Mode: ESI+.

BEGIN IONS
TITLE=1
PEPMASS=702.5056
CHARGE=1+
702.502 100 C38H73NO8P+ (precursor)
667.192 2
644.301 5
643.291 3
519.150 1
503.114 1
445.124 7
429.094 4
371.102 7
355.071 10
341.034 1
341.018 1
297.082 2
281.051 2
267.001 3
223.062 2
186.087 1
184.073 14 C5H15NO4P+
END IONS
[M+H]+ of PC 30:2, C38H72NO8P (rule-based lipid annotation). RT 4.9 min.

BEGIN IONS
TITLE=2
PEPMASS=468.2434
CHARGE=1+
468.242 89 C20H38NO11+ (precursor)
451.214 76 C20H35O11+ (loss of NH3)
433.206 100 C20H33O10+ (loss of H2O + NH3)
415.306 1
389.181 14 C18H29O9+ (loss of C2H9NO2)
345.153 8
327.140 2
323.169 11 C14H27O8+ (loss of C6H11NO3)
283.176 2
261.132 11 C12H21O6+
235.117 7 C10H19O6+
217.106 60 C10H17O5+
199.095 3
173.080 32 C8H13O4+
155.069 23 C8H11O3+
111.044 5 C6H7O2+
END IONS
Likely formula C20H34O11 ([M+NH4]+, ion C20H38NO11+). Class: Carboxylic acids and derivatives. Confidence 0.92. RT 0.4 min.
Candidates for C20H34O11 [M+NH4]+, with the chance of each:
O=C(O)CCCCC(=O)OCCOCCOC(=O)CCCCC(=O)OCCOCCO (in silico) (0.11)
other (0.89)

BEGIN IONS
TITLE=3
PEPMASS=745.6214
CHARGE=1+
745.619 100 C42H86N2O6P+ (precursor)
727.610 1 C42H84N2O5P+ (loss of H2O)
604.538 20
603.532 1
184.073 34 C5H15NO4P+
125.000 1
END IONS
SM 37:1;O2, C42H85N2O6P, [M+H]+; sphingomyelin by its class-specific fragments. Only the total of carbons and double bonds is known. RT 6.9 min.

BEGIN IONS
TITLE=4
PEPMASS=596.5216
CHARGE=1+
596.520 33 C36H70NO5+ (precursor)
579.506 7
579.476 4
578.551 2
561.541 1
561.485 100 C36H65O4+ (loss of H2O + NH3)
559.680 2
533.467 2
339.292 7
337.272 7 C21H37O3+
323.264 1
309.175 1
299.256 12 C18H35O3+
225.226 1
END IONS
Ion formula probably C36H70NO5+. RT 7.4 min.

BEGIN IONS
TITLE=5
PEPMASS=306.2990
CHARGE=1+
306.300 38 C17H40NO3+ (precursor)
289.273 71 C17H37O3+ (loss of NH3)
289.239 1
289.197 1
271.157 1
271.125 2
265.072 1
219.174 3
107.070 100 C4H11O3+ (loss of C13H29N)
89.060 32
88.114 1
71.088 2
57.073 3
END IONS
Likely formula C17H36O3 ([M+NH4]+, ion C17H40NO3+). Confidence 0.95. RT 2.3 min.
Candidates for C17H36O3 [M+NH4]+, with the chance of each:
2-(2-tridecoxyethoxy)ethanol, CCCCCCCCCCCCCOCCOCCO (0.44)
2-[2-(11-methyldodecoxy)ethoxy]ethanol, CC(C)CCCCCCCCCCOCCOCCO (0.03)
other (0.53)

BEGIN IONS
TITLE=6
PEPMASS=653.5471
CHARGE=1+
653.545 100 C38H73N2O6+ (precursor)
618.488 1
612.505 1
612.467 3
611.419 1
593.493 1
593.450 4
593.388 3
593.301 1
563.349 1
552.445 12 C32H60N2O5+•
551.443 4 C32H59N2O5+ (loss of C6H14O)
355.252 1
355.223 1 C18H31N2O5+
296.198 6 C17H28O4+•
295.194 6 C20H25NO+•
184.076 2 C12H10NO+
59.062 8
END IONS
The ion is C38H73N2O6+. This ion alone may not settle the call. Confidence 0.93. RT 2.2 min.

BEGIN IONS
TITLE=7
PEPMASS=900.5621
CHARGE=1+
900.568 77 C47H83NO13P+ (precursor)
883.533 20 C47H80O13P+ (loss of NH3)
842.590 6
840.527 2
724.542 1
723.551 1
623.505 100
313.275 2
END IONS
Level 3: PI 38:6 | C47H79O13P | [M+NH4]+. RT 5.2 min.

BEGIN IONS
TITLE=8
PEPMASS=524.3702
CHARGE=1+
524.371 100 C26H55NO7P+ (precursor)
522.699 1
506.362 12 C26H53NO6P+ (loss of H2O)
341.305 1
198.089 3
184.073 99 C5H15NO4P+
125.000 5 C2H6O4P+
86.097 3
END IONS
The ion is C26H55NO7P+. Confidence 1.00. RT 2.2 min.

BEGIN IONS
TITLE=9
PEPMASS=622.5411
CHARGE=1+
622.540 48 C38H72NO5+ (precursor)
605.512 16 C38H69O5+ (loss of NH3)
605.304 2
604.613 3
587.504 100 C38H67O4+ (loss of H2O + NH3)
339.276 1
337.278 22
335.263 3
325.274 31 C20H37O3+
323.261 3
264.266 3
95.084 1
END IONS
Ion formula probably C38H72NO5+. RT 7.4 min.

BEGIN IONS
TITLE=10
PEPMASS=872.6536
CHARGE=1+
872.652 100 C52H91NO7P+ (precursor)
814.627 21 C50H87O6P+•
813.643 1
813.612 1 C50H86O6P+ (loss of C2H5NO)
813.587 1
772.608 1
185.074 1
184.073 11 C5H15NO4P+
END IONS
Lipid: PC O-44:8 (C52H90NO7P, [M+H]+). RT 7.1 min.

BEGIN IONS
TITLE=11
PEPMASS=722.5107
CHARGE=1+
722.515 100 C41H73NO7P+ (precursor)
720.190 1
704.504 1 C41H71NO6P+ (loss of H2O)
581.494 11 C39H65O3+ (loss of C2H8NO4P)
482.266 3 C25H41NO6P+
438.293 1
420.291 1
364.260 16
362.250 1
361.274 1
359.258 27 C23H35O3+
279.270 1 C19H35O+
266.283 1 C18H36N+
201.165 1
184.071 1
END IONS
Likely formula C41H72NO7P ([M+H]+, ion C41H73NO7P+). Class: Glycerophospholipids. Confidence 1.00. RT 6.3 min.

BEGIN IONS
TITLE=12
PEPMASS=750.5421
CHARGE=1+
750.546 100 C43H77NO7P+ (precursor)
748.150 1
732.536 2 C43H75NO6P+ (loss of H2O)
609.524 10 C41H69O3+ (loss of C2H8NO4P)
510.289 1
484.280 1 C25H43NO6P+
482.274 1
392.294 8
390.276 4
387.288 11 C25H39O3+
364.261 5
361.276 5
359.258 11 C23H35O3+
184.074 1 C5H15NO4P+
END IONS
The ion is C43H77NO7P+. Class: Glycerophospholipids. Confidence 1.00. RT 7.0 min.

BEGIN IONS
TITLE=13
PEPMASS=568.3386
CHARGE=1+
568.339 100 C30H51NO7P+ (precursor)
566.526 1
550.328 10 C30H49NO6P+ (loss of H2O)
509.257 1
184.073 18 C5H15NO4P+
124.999 1 C2H6O4P+
104.107 4 C5H14NO+
86.097 1
END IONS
LPC 22:6, C30H50NO7P, [M+H]+; lysophosphatidylcholine by its class-specific fragments. RT 1.3 min.

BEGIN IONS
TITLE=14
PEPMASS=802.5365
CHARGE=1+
800.468 4
799.512 7
785.544 6
784.586 100
744.588 10
743.456 8
742.473 8
740.519 4
740.486 7
723.544 21
701.583 17
664.486 5
619.471 13
540.475 4
504.289 4 C28H43NO5P+
220.181 17
219.175 22 C15H23O+
184.073 60 C5H15NO4P+
END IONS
phosphatidylcholine; PC 38:8; C46H76NO8P; [M+H]+. RT 5.3 min.

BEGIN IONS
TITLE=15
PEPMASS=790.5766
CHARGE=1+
790.569 100 C46H81NO7P+ (precursor)
783.562 1
782.574 3
781.562 2
781.537 1
780.556 2
778.527 1
757.583 1
756.556 2
732.538 1
731.466 3
705.593 1
703.576 16 C44H80O4P+ (loss of C2HNO3)
649.515 2
648.500 1
607.468 1
185.073 1
184.072 14 C5H15NO4P+
END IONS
ether phosphatidylcholine; PC O-38:7; C46H80NO7P; [M+H]+. RT 5.8 min.

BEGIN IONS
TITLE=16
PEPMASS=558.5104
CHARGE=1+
558.512 11 C33H68NO5+ (precursor)
541.502 1
541.474 2
523.472 100 C33H63O4+ (loss of H2O + NH3)
341.300 2
313.273 15 C19H37O3+
285.243 15 C17H33O3+
257.214 2
211.204 1
END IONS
Ion formula probably C33H68NO5+. RT 7.4 min.

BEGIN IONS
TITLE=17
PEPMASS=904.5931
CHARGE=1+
904.594 20 C47H87NO13P+ (precursor)
887.568 19 C47H84O13P+ (loss of NH3)
627.537 100
341.307 5
END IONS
The ion is C47H87NO13P+. Confidence 0.99. RT 6.0 min.

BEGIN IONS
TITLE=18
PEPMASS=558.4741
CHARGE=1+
558.468 60 C32H64NO6+ (precursor)
541.444 35 C32H61O6+ (loss of NH3)
523.436 46 C32H59O5+ (loss of H2O + NH3)
505.423 23 C32H57O4+ (loss of 2 H2O + NH3)
487.420 7
469.413 4
317.270 66 C18H37O4+
299.260 30
281.248 100 C18H33O2+
263.235 21 C18H31O+
261.208 9
253.248 4
245.229 12
243.190 4
235.243 3
225.185 9 C14H25O2+
207.174 7 C14H23O+
189.162 6
END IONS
Ion formula probably C32H64NO6+. Confidence 0.89. RT 1.9 min.

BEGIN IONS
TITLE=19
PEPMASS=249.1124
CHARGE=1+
249.111 40 C14H17O4+ (precursor)
233.136 2
231.110 5
231.093 6
219.113 7
204.085 1
187.108 2
151.074 5 C9H11O2+ (loss of C5H6O2)
143.086 4 C11H11+ (loss of C3H6O4)
133.064 100 C9H9O+ (loss of C5H8O3)
131.079 4
119.081 3
107.085 3
105.070 14 C8H9+ (loss of C6H8O4)
103.055 1
99.046 3
77.039 4
69.035 4
END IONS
The ion is C14H17O4+. Confidence 1.00. RT 1.2 min.

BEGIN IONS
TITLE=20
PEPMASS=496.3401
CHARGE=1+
496.339 76 C24H51NO7P+ (precursor)
494.762 1
478.330 11 C24H49NO6P+ (loss of H2O)
313.273 2
184.073 100 C5H15NO4P+
125.000 5 C2H6O4P+
86.097 3
END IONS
The ion is C24H51NO7P+. Class: Glycerophospholipids. Confidence 0.99. RT 1.4 min.

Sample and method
Study design: Plasma from patients in an intensive weight management clinic was profiled by untargeted metabolomics. Patients differed in glycemic status (normoglycemic, pre-diabetic, diabetic) and in the presence of neuropathy. The design supports comparing these groups.
Sample metadata: method: reversed-phase LC-MS QTOF positive mode; run type: pooled QC
Data set: Metabolomics Workbench ST000744 - GNPS - Metabolomics of intensive weight management clinic (IWMC) weight loss
MassIVE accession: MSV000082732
